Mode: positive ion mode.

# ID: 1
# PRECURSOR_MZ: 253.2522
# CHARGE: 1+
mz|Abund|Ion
81.070|80|C6H9+
83.086|79|C6H11+
85.102|32|C6H13+
95.086|100|C7H11+
97.102|69|C7H13+
107.086|27|C8H11+
109.101|71|C8H13+
111.117|27|C8H15+
121.101|39|C9H13+
123.118|45|
135.117|46|C10H15+
149.132|34|
173.132|46|
219.211|46|C16H27+
$$$$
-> Composition C17H33O+; not identified further. (p = 1.00). Retention time: 5.5 min.
Chance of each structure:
  Methyl hexadecanoate, CCCCCCCCCCCCCCCC(=O)OC as [M+H-H2O]+, p=0.06
  FA 17:0, CCCCCCCCCCCCCCCCC(=O)O as [M+H-H2O]+, p=0.06
  heptadec-10-en-2-one, CCCCCCC=CCCCCCCCC(C)=O as [M+H]+, p=0.05
  4-hydroxyheptadecan-6-one, CCCCCCCCCCCC(=O)CC(O)CCC as [M+H-H2O]+, p=0.04
  other, p=0.79

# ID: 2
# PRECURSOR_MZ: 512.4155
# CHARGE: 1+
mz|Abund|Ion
85.103|4|
87.045|3|
89.060|100|C4H9O2+
90.064|5|
133.086|72|C6H13O3+
134.089|5|
177.112|18|C8H17O4+
221.139|3|
239.152|4|
283.175|4|C12H27O7+
327.166|2|
327.201|42|C14H31O8+
328.205|6|
495.397|2|
$$$$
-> C26H58NO8+; most likely C26H54O8 as [M+NH4]+. No structure assigned. Class: Organooxygen compounds. (p = 0.95). Retention time: 5.5 min.
Chance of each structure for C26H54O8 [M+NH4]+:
  Dodecylheptaglycol, CCCCCCCCCCCCOCCOCCOCCOCCOCCOCCOCCO, p=0.30
  CCCCCCCCCCC(C)OCCOCCOCCOCCOCCOCCOCCO (in silico), p=0.05
  other, p=0.65

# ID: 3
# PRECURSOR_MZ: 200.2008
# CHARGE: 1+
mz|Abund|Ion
81.070|3|C6H9+
83.086|15|C6H11+
84.081|24|C5H10N+
85.085|1|
85.102|2|C6H13+
95.086|3|C7H11+
97.102|11|C7H13+
98.098|3|
98.106|1|
109.103|1|
111.117|3|C8H15+
131.976|1|
182.190|6|C12H24N+
200.201|100|C12H26NO+ (precursor)
$$$$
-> C12H26NO+; most likely C12H25NO as [M+H]+. No structure assigned. (p = 0.88). Retention time: 5.5 min.

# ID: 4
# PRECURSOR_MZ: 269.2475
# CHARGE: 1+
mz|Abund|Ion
81.070|47|C6H9+
83.086|33|C6H11+
95.086|70|C7H11+
97.102|34|C7H13+
109.101|46|C8H13+
113.060|30|C6H9O2+
123.117|25|C9H15+
141.055|48|
159.117|21|
171.083|20|
213.127|35|
227.143|32|
253.194|19|
269.247|100|C17H33O2+ (precursor)
$$$$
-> Composition C17H33O2+; not identified further. (p = 0.99). Retention time: 5.5 min.

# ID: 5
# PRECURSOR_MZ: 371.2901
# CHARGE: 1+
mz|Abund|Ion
90.977|23|
95.086|21|C7H11+
109.101|23|C8H13+
136.112|43|C9H14N+
137.096|18|C9H13O+
155.107|35|C9H15O2+
164.107|39|C10H14NO+
182.118|89|C10H16NO2+
200.128|100|C10H18NO3+
201.134|13|
242.139|12|C12H20NO4+
283.263|27|C18H35O2+
312.254|12|C18H34NO3+
325.211|29|
$$$$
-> Composition C20H39N2O4+; not identified further. Class: Fatty Acyls. (p = 1.00). Retention time: 5.6 min.

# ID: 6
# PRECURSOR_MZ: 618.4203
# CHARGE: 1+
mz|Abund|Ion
85.102|44|C6H13+
87.045|19|
89.060|100|C4H9O2+
121.065|55|C8H9O+
133.086|78|C6H13O3+
147.081|25|C10H11O+
165.093|30|
177.112|25|C8H17O4+
209.117|19|C12H17O3+
247.205|50|C17H27O+
291.231|66|C19H31O2+
447.258|19|C22H39O9+
573.404|19|
618.422|55|C32H60NO10+ (precursor)
$$$$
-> C32H60NO10+; most likely C32H56O10 as [M+NH4]+. No structure assigned. (p = 0.98). Retention time: 5.6 min.
Chance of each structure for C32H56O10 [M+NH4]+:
  CCCCCCCCCc1ccc(OCCOCCOCCOCCOCCOCCOCCOCCC(=O)O)cc1, p=0.30
  CCCCCCCCCc1ccc(OCCOCCOCCOCCOCCOCCOCCOCC(=O)OC)cc1, p=0.03
  other, p=0.67

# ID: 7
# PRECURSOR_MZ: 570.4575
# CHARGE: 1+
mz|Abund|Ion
85.102|5|C6H13+
87.045|5|C4H7O2+
89.060|100|C4H9O2+
90.063|6|
107.071|2|
133.086|74|C6H13O3+
134.089|5|
177.112|22|C8H17O4+
178.115|2|
221.138|3|
283.175|3|
327.200|4|
371.227|29|C16H35O9+
372.231|7|
$$$$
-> C29H64NO9+; most likely C29H60O9 as [M+NH4]+. No structure assigned. Class: Organooxygen compounds. (p = 0.96). Retention time: 5.6 min.
Chance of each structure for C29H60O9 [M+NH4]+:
  CCCCCCCCCCCC(C)OCCOCCOCCOCCOCCOCCOCCOCCO, p=0.26
  CCCCCCCCCCCCCOCCOCCOCCOCCOCCOCCOCCOCCO, p=0.14
  CCCCCCCCCCC(CC)OCCOCCOCCOCCOCCOCCOCCOCCO (in silico), p=0.04
  CCCCCCC(CCCCCC)OCCOCCOCCOCCOCCOCCOCCOCCO (in silico), p=0.03
  other, p=0.53

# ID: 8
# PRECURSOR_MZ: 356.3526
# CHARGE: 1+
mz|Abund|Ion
81.070|21|C6H9+
83.086|31|C6H11+
95.086|27|C7H11+
97.102|31|C7H13+
109.101|100|C8H13+
110.105|21|
111.118|16|
121.103|13|
135.117|14|C10H15+
303.304|15|C22H39+
310.310|53|C20H40NO+
321.321|21|
338.341|77|C22H44NO+
339.352|20|
$$$$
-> C22H46NO2+; most likely C22H45NO2 as [M+H]+. No structure assigned. (p = 0.77). Retention time: 5.7 min.

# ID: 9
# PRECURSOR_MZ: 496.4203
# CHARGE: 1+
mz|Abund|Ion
85.102|4|C6H13+
89.060|100|
90.063|5|
133.086|66|
134.089|5|
177.112|20|
195.122|5|C8H19O5+
206.117|3|
234.112|8|
239.149|4|
252.123|10|
283.175|58|C12H27O7+
284.178|10|
479.394|4|
$$$$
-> C26H58NO7+; most likely C26H54O7 as [M+NH4]+. No structure assigned. Class: Organooxygen compounds. (p = 0.90). Retention time: 5.7 min.
Chance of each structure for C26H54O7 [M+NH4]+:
  3,6,9,12,15,18-Hexaoxadotriacontan-1-ol, CCCCCCCCCCCCCCOCCOCCOCCOCCOCCOCCO, p=0.30
  CCCCCCCCCCCCC(C)OCCOCCOCCOCCOCCOCCO (in silico), p=0.07
  other, p=0.63

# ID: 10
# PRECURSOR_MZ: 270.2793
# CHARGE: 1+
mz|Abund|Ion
81.070|1|
83.086|3|C6H11+
84.081|3|C5H10N+
85.102|1|
88.076|2|
95.086|1|
97.101|2|C7H13+
102.092|3|C5H12NO+
116.107|2|C6H14NO+
158.154|3|C9H20NO+
228.232|46|C14H30NO+
229.235|35|
230.238|4|
270.279|100|C17H36NO+ (precursor)
$$$$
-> C17H36NO+; most likely C17H35NO as [M+H]+. No structure assigned. (p = 0.90). Retention time: 5.8 min.
Chance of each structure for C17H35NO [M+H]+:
  N-octylnonanamide, CCCCCCCCNC(=O)CCCCCCCC, p=0.11
  other, p=0.89

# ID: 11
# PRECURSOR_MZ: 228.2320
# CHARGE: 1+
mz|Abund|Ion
81.070|33|C6H9+
83.086|36|C6H11+
84.081|12|C5H10N+
93.070|10|C7H9+
95.086|81|C7H11+
97.102|26|C7H13+
109.101|52|C8H13+
119.086|13|
133.101|16|
151.148|10|C11H19+
175.148|51|
188.107|11|
193.159|23|
228.232|100|C14H30NO+ (precursor)
$$$$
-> C14H30NO+; most likely C14H29NO as [M+H]+. No structure assigned. (p = 0.93). Retention time: 5.8 min.
Chance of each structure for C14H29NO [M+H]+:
  2-aminotetradec-3-en-1-ol, CCCCCCCCCCC=CC(N)CO, p=0.27
  other, p=0.73

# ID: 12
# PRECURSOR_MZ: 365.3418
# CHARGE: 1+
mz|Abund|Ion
81.070|8|C6H9+
83.087|2|
85.102|2|
95.087|3|
109.101|100|C8H13+
110.072|13|
110.105|11|
$$$$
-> Composition C24H45O2+; not identified further. This ion alone may not settle the call. (p = 0.94). Retention time: 5.9 min.

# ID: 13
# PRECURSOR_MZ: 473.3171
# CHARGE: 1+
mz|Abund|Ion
249.067|29|C13H14O3P+
250.070|5|
305.130|53|C17H22O3P+
306.133|11|
361.192|100|C21H30O3P+
362.195|27|
363.198|3|
417.255|32|C25H38O3P+
418.258|11|
473.317|8|C29H46O3P+ (precursor)
$$$$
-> C29H46O3P+; most likely C29H45O3P as [M+H]+. No structure assigned. Class: Benzene and substituted derivatives. (p = 0.94). Retention time: 6.1 min.
Chance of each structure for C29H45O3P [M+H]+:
  CC(C)(C)c1ccc(OP(C)(=O)Oc2ccc(C(C)(C)C)cc2C(C)(C)C)c(C(C)(C)C)c1, p=0.25
  bis(2,4-ditert-butylphenyl) methyl phosphite, COP(Oc1ccc(C(C)(C)C)cc1C(C)(C)C)Oc1ccc(C(C)(C)C)cc1C(C)(C)C, p=0.14
  Cc1cc(C(C)(C)C)c(OP(O)Oc2ccc(C(C)(C)C)cc2C(C)(C)C)c(C(C)(C)C)c1, p=0.11
  other, p=0.50

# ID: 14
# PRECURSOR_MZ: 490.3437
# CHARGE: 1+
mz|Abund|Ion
249.067|11|C13H14O3P+
266.958|3|
305.130|35|C17H22O3P+
306.133|8|
361.131|3|
361.149|4|
361.192|100|C21H30O3P+
362.196|28|
417.255|49|C25H38O3P+
418.258|17|
473.317|37|C29H46O3P+
474.321|16|
$$$$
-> Composition C29H49NO3P+; not identified further. This ion alone may not settle the call. (p = 0.91). Retention time: 6.1 min.

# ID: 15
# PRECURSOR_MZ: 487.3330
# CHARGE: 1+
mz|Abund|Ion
263.083|26|C14H16O3P+
264.086|5|
319.145|48|C18H24O3P+
320.149|9|
375.141|3|
375.208|100|C22H32O3P+
376.211|30|
431.271|38|C26H40O3P+
432.274|12|
487.332|9|C30H48O3P+ (precursor)
$$$$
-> C30H48O3P+; most likely C30H47O3P as [M+H]+. No structure assigned. Class: Benzene and substituted derivatives. (p = 0.96). Retention time: 6.2 min.
Chance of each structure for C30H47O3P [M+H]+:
  CCP(=O)(Oc1ccc(C(C)(C)C)cc1C(C)(C)C)Oc1ccc(C(C)(C)C)cc1C(C)(C)C (in silico), p=0.08
  bis(2,4-ditert-butyl-6-methylphenyl) hydrogen phosphite, Cc1cc(C(C)(C)C)cc(C(C)(C)C)c1OP(O)Oc1c(C)cc(C(C)(C)C)cc1C(C)(C)C, p=0.06
  bis(2,4-ditert-butylphenyl) ethyl phosphite, CCOP(Oc1ccc(C(C)(C)C)cc1C(C)(C)C)Oc1ccc(C(C)(C)C)cc1C(C)(C)C, p=0.04
  bis(2,6-ditert-butyl-4-methylphenyl) hydrogen phosphite, Cc1cc(C(C)(C)C)c(OP(O)Oc2c(C(C)(C)C)cc(C)cc2C(C)(C)C)c(C(C)(C)C)c1, p=0.04
  other, p=0.78

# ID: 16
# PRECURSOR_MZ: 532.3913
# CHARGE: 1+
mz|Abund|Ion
112.088|3|
133.087|2|
263.083|14|C14H16O3P+
319.146|40|C18H24O3P+
320.148|12|
375.208|100|C22H32O3P+
376.211|38|
377.223|3|
431.271|46|C26H40O3P+
432.274|20|
487.332|42|
488.338|15|
512.172|2|
$$$$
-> Composition C32H55NO3P+; not identified further. Class: Benzene and substituted derivatives. (p = 0.98). Retention time: 6.2 min.

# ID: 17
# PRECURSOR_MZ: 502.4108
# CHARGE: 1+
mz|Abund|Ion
89.061|3|
95.050|2|
95.086|5|C7H11+
97.066|6|C6H9O+
112.088|3|
113.061|3|
141.055|16|C7H9O3+
169.049|100|C8H9O4+
170.042|2|
170.055|10|
187.063|18|
243.122|20|C12H19O5+
279.936|3|
405.362|2|
$$$$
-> C28H56NO6+; most likely C28H52O6 as [M+NH4]+. No structure assigned. Class: Fatty Acyls. (p = 0.96). Retention time: 6.2 min.

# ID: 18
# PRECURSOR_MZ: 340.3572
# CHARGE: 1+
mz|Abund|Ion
88.076|19|C4H10NO+
89.079|1|
298.310|1|
299.313|1|
340.357|100|C22H46NO+ (precursor)
$$$$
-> Composition C22H46NO+; not identified further. (p = 1.00). Retention time: 6.3 min.

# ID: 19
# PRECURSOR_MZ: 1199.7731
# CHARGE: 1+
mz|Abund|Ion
107.051|3|
163.114|4|
164.117|3|
203.143|8|C14H19O+
219.174|100|C15H23O+
220.181|22|
221.184|4|
564.242|3|
565.234|6|
566.248|3|
621.308|3|
678.373|3|
921.601|3|
1199.772|41|C73H108NaO12+ (precursor)
$$$$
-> Best structure, with high confidence: Antioxidant 1010, CC(C)(C)c1cc(CCC(=O)OCC(COC(=O)CCc2cc(C(C)(C)C)c(O)c(C(C)(C)C)c2)(COC(=O)CCc2cc(C(C)(C)C)c(O)c(C(C)(C)C)c2)COC(=O)CCc2cc(C(C)(C)C)c(O)c(C(C)(C)C)c2)cc(C(C)(C)C)c1O (C73H108O12, [M+Na]+). (p = 0.93). Retention time: 6.9 min.
Chance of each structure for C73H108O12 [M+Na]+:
  Antioxidant 1010, CC(C)(C)c1cc(CCC(=O)OCC(COC(=O)CCc2cc(C(C)(C)C)c(O)c(C(C)(C)C)c2)(COC(=O)CCc2cc(C(C)(C)C)c(O)c(C(C)(C)C)c2)COC(=O)CCc2cc(C(C)(C)C)c(O)c(C(C)(C)C)c2)cc(C(C)(C)C)c1O, p=0.93
  other, p=0.07

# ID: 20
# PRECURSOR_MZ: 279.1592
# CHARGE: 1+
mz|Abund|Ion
149.023|100|C8H5O3+
150.027|12|
239.107|4|
$$$$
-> C16H23O4+; most likely C16H22O4 as [M+H]+. No structure assigned. Class: Benzene and substituted derivatives. (p = 0.96). Retention time: 6.9 min.
Chance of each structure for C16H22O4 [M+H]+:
  Dibutyl phthalate, CCCCOC(=O)c1ccccc1C(=O)OCCCC, p=0.06
  Diisobutyl phthalate, CC(C)COC(=O)c1ccccc1C(=O)OCC(C)C, p=0.06
  other, p=0.88

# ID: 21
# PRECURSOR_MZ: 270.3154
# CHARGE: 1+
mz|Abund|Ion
85.102|14|C6H13+
86.105|1|
124.088|1|
148.089|1|
189.115|1|
229.122|1|
230.140|1|
270.315|100|C18H40N+ (precursor)
$$$$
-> Composition C18H40N+; not identified further. Class: Organonitrogen compounds. (p = 1.00). Retention time: 7.4 min.

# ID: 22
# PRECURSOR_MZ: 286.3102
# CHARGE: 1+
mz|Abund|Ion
82.946|4|
83.086|2|C6H11+
85.102|19|C6H13+
86.106|2|
90.978|1|
97.103|1|
268.304|2|
286.310|100|C18H40NO+ (precursor)
$$$$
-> Composition C18H40NO+; not identified further. (p = 0.99). Retention time: 7.7 min.

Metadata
Instrument: Q Exactive
Study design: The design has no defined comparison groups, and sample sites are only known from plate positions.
Sample metadata: method: Q Exactive, data-dependent MS/MS; run type: blank
Data set: Wide MS Course Human Habitat Group 1
MassIVE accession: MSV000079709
